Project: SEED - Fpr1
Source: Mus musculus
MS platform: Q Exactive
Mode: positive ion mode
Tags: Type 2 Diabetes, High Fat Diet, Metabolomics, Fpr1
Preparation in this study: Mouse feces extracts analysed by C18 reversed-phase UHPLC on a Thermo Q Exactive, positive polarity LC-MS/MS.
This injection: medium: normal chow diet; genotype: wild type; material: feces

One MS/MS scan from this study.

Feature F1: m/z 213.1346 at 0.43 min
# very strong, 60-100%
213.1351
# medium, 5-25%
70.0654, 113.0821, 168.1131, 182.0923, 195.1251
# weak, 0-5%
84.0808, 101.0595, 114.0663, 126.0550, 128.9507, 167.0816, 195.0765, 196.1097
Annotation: Best ion formula, uncertain: C9H17N4O2+. (p = 0.85).
Annotated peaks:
70.0654 C4H8N+
84.0808 C5H10N+
101.0595 C5H9O2+
113.0821 C4H9N4+
114.0663 C4H8N3O+ loss of C5H9NO
126.0550 C6H8NO2+ loss of C3H9N3
167.0816 C8H11N2O2+ loss of CH6N2
168.1131 C8H14N3O+ loss of CH3NO
182.0923 C8H12N3O2+ loss of CH5N
195.1251 C9H15N4O+ loss of H2O
213.1351 C9H17N4O2+ precursor
